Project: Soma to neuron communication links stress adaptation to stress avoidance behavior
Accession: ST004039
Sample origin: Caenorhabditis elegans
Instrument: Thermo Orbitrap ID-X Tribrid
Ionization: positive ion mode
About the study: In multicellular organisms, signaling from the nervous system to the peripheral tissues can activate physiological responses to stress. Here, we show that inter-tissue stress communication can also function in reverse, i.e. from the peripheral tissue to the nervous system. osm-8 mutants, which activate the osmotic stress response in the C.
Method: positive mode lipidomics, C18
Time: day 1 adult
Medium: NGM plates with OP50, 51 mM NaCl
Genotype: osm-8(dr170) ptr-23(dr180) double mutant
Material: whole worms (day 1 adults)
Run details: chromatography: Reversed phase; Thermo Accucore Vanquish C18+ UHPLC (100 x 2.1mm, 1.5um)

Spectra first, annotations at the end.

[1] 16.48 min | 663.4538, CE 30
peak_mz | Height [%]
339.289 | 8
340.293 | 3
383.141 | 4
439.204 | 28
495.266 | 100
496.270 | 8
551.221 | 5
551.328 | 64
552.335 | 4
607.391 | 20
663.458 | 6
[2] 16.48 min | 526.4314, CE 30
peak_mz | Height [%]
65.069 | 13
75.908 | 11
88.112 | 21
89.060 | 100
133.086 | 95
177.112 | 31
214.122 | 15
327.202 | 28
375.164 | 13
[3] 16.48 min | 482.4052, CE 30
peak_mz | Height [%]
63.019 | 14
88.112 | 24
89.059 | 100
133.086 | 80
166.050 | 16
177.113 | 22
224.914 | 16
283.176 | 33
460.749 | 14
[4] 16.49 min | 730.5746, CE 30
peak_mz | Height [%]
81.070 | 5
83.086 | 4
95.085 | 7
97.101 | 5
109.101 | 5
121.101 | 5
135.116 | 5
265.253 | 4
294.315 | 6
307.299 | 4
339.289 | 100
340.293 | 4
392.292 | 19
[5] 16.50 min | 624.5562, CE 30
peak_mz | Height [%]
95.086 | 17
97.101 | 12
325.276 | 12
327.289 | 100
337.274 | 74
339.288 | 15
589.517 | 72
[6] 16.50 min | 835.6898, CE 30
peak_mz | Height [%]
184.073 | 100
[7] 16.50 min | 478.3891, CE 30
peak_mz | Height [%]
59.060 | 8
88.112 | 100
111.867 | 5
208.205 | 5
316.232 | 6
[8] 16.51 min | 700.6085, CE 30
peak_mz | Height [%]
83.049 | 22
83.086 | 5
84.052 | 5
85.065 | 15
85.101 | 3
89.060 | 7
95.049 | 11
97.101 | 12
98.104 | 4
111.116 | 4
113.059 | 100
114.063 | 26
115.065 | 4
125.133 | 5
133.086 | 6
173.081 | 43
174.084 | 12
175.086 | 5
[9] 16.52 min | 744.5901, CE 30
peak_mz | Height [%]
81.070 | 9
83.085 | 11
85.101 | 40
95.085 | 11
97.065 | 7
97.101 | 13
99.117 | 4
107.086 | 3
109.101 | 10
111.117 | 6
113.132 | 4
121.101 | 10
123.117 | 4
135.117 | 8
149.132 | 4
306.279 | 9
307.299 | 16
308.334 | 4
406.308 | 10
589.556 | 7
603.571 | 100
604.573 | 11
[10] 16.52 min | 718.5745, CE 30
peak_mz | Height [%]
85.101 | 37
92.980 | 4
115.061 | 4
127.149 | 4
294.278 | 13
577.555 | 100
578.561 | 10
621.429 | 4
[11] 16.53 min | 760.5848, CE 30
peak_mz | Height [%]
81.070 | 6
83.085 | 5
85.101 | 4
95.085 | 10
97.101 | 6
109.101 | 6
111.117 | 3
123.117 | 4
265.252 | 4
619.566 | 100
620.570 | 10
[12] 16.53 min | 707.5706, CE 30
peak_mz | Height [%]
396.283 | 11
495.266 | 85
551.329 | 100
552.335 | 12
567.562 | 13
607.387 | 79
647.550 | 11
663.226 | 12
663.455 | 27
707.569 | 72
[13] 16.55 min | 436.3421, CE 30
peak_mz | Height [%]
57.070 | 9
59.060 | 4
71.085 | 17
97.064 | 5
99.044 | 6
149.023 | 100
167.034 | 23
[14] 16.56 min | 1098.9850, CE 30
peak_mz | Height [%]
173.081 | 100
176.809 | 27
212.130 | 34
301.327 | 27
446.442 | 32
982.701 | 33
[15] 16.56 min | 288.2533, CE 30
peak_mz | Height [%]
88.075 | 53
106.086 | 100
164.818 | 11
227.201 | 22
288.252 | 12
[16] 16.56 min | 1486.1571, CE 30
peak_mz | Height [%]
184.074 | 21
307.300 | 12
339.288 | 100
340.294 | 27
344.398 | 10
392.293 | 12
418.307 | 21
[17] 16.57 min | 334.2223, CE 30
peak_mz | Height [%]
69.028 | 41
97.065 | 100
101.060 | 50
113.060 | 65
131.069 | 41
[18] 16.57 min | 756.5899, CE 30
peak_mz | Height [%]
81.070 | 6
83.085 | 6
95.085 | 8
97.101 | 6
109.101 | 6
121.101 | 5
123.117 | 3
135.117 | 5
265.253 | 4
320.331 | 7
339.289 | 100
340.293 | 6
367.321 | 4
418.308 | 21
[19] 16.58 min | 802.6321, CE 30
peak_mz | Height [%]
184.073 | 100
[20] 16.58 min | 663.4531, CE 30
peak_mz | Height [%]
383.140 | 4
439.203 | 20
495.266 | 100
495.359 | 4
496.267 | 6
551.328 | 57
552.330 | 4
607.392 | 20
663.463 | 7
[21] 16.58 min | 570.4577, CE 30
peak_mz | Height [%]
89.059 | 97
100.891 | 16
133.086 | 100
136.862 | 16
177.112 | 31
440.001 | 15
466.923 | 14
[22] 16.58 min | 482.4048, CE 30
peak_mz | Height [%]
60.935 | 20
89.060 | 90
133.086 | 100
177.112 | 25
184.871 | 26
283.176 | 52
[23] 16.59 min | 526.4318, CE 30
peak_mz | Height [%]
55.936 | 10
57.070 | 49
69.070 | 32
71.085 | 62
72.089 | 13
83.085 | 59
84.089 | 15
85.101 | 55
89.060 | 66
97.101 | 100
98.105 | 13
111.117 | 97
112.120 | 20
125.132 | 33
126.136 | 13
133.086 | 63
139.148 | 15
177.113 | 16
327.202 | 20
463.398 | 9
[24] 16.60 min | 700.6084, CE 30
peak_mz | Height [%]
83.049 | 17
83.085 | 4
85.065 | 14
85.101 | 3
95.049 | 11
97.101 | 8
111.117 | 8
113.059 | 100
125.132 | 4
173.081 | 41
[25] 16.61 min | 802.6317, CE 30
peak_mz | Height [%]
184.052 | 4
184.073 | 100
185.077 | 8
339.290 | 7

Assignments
1 (663.4538): Putatively Tris(2,4-di-tert-butylphenyl)phosphate (C42H63O4P, [M+H]+): CC(C)(C)c1ccc(OP(=O)(Oc2ccc(C(C)(C)C)cc2C(C)(C)C)Oc2ccc(C(C)(C)C)cc2C(C)(C)C)c(C(C)(C)C)c1.
Peak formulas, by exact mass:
383.141 = C22H24O4P+
439.204 = C26H32O4P+
495.266 = C30H40O4P+
551.328 = C34H48O4P+
607.391 = C38H56O4P+ loss of C4H8
663.458 = precursor
2 (526.4314): The ion is C27H60NO8+.
3 (482.4052): The ion is C25H56NO7+. Likely class: Organooxygen compounds.
Peak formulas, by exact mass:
283.176 = C12H27O7+
4 (730.5746): The ion is C41H81NO7P+.
Peak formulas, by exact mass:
81.070 = C6H9+
83.086 = C6H11+
95.085 = C7H11+
97.101 = C7H13+
109.101 = C8H13+
121.101 = C9H13+
135.116 = C10H15+
294.315 = C20H40N+
307.299 = C21H39O+
339.289 = C21H39O3+
392.292 = C20H43NO4P+
5 (624.5562): DG 17:0_18:2, C38H70O5, [M+NH4]+; diacylglycerol by its class-specific fragments. Double-bond positions are not determined.
Peak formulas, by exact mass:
95.086 = C7H11+
97.101 = C7H13+
325.276 = C23H35N+•
327.289 = C20H39O3+
339.288 = C21H39O3+
589.517 = C38H69O4+ loss of H2O + NH3
6 (835.6898): The ion is C46H96N2O8P+.
Peak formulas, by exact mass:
184.073 = C5H15NO4P+
7 (478.3891): The ion is C29H52NO4+.
Peak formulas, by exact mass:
88.112 = C5H14N+
208.205 = C14H26N+
8 (700.6085): The ion is C41H82NO7+.
Peak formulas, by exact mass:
83.049 = C5H7O+
83.086 = C6H11+
85.065 = C5H9O+
95.049 = C6H7O+
97.101 = C7H13+
111.116 = C8H15+
113.059 = C6H9O2+
125.133 = C9H17+
173.081 = C8H13O4+
9 (744.5901): Ion formula probably C42H83NO7P+.
Peak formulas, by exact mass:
81.070 = C6H9+
83.085 = C6H11+
85.101 = C6H13+
95.085 = C7H11+
97.065 = C6H9O+
97.101 = C7H13+
99.117 = C7H15+
109.101 = C8H13+
111.117 = C8H15+
113.132 = C8H17+
121.101 = C9H13+
135.117 = C10H15+
306.279 = C20H36NO+
307.299 = C21H39O+
406.308 = C21H45NO4P+
589.556 = C39H73O3+
603.571 = C40H75O3+
10 (718.5745): C40H81NO7P+; most likely C40H80NO7P as [M+H]+. No structure assigned.
Peak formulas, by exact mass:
85.101 = C6H13+
127.149 = C9H19+
294.278 = C19H36NO+
577.555 = C38H73O3+
11 (760.5848): PE 37:1, C42H82NO8P, [M+H]+; phosphatidylethanolamine by its class-specific fragments.
Peak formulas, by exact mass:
81.070 = C6H9+
83.085 = C6H11+
95.085 = C7H11+
97.101 = C7H13+
109.101 = C8H13+
619.566 = C40H75O4+
12 (707.5706): No annotation.
13 (436.3421): C26H46NO4+; most likely C26H42O4 as [M+NH4]+. No structure assigned.
Peak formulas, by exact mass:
57.070 = C4H9+
71.085 = C5H11+
97.064 = C6H9O+
99.044 = C5H7O2+
149.023 = C8H5O3+
167.034 = C8H7O4+
14 (1098.9850): Unknown.
15 (288.2533): Lauryl diethanolamide, CCCCCCCCCCCC(=O)N(CCO)CCO or a close isomer (C16H33NO3, [M+H]+).
Candidates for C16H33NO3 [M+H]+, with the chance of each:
Lauryl diethanolamide, CCCCCCCCCCCC(=O)N(CCO)CCO: 16%
something else: 84%
Peak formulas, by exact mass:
88.075 = C4H10NO+
106.086 = C4H12NO2+
227.201 = C14H27O2+ loss of C2H7NO
288.252 = precursor
16 (1486.1571): Not annotated.
17 (334.2223): The ion is C16H32NO6+.
Peak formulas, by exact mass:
97.065 = C6H9O+
101.060 = C5H9O2+
113.060 = C6H9O2+
18 (756.5899): Lipid PE O-38:3 (C43H82NO7P, [M+H]+); chains and positions are not fixed.
Peak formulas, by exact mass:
81.070 = C6H9+
83.085 = C6H11+
95.085 = C7H11+
97.101 = C7H13+
109.101 = C8H13+
121.101 = C9H13+
135.117 = C10H15+
320.331 = C22H42N+
339.289 = C21H39O3+
418.308 = C22H45NO4P+
19 (802.6321): PC 37:1, C45H88NO8P, [M+H]+; phosphatidylcholine by its class-specific fragments.
Peak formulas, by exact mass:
184.073 = C5H15NO4P+
20 (663.4531): Putatively Tris(2,4-di-tert-butylphenyl)phosphate (C42H63O4P, [M+H]+): CC(C)(C)c1ccc(OP(=O)(Oc2ccc(C(C)(C)C)cc2C(C)(C)C)Oc2ccc(C(C)(C)C)cc2C(C)(C)C)c(C(C)(C)C)c1.
Peak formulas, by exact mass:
383.140 = C22H24O4P+
439.203 = C26H32O4P+
495.266 = C30H40O4P+
551.328 = C34H48O4P+
607.392 = C38H56O4P+ loss of C4H8
21 (570.4577): C29H64NO9+; most likely C29H60O9 as [M+NH4]+. No structure assigned.
Candidates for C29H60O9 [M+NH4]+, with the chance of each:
CCCCCCCCCCCC(C)OCCOCCOCCOCCOCCOCCOCCOCCO: 26%
CCCCCCCCCCCCCOCCOCCOCCOCCOCCOCCOCCOCCO: 14%
CCCCCCCCCCC(CC)OCCOCCOCCOCCOCCOCCOCCOCCO (in silico): 4%
CCCCCCC(CCCCCC)OCCOCCOCCOCCOCCOCCOCCOCCO (in silico): 3%
something else: 53%
Peak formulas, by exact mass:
89.059 = C4H9O2+
133.086 = C6H13O3+
177.112 = C8H17O4+
22 (482.4048): C25H56NO7+; most likely C25H52O7 as [M+NH4]+. No structure assigned.
Candidates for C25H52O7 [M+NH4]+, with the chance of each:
CCCCCCCCCCCCCOCCOCCOCCOCCOCCOCCO: 28%
CCCCCCCCCCCC(C)OCCOCCOCCOCCOCCOCCO (in silico): 6%
something else: 66%
23 (526.4318): C27H60NO8+; most likely C27H56O8 as [M+NH4]+. No structure assigned.
Candidates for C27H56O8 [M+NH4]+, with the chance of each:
CCCCCCCCCCCCCOCCOCCOCCOCCOCCOCCOCCO: 18%
CC(C)CCCCCCCCCCOCCOCCOCCOCCOCCOCCOCCO: 14%
something else: 68%
Peak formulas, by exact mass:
57.070 = C4H9+
69.070 = C5H9+
71.085 = C5H11+
83.085 = C6H11+
85.101 = C6H13+
97.101 = C7H13+
111.117 = C8H15+
125.132 = C9H17+
139.148 = C10H19+
463.398 = C26H55O6+ loss of CH5NO2
24 (700.6084): The ion is C41H82NO7+.
Peak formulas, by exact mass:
83.049 = C5H7O+
83.085 = C6H11+
85.065 = C5H9O+
95.049 = C6H7O+
97.101 = C7H13+
111.117 = C8H15+
113.059 = C6H9O2+
173.081 = C8H13O4+
25 (802.6317): [M+H]+ of PC 37:1, C45H88NO8P (rule-based lipid annotation).
Peak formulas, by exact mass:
184.073 = C5H15NO4P+
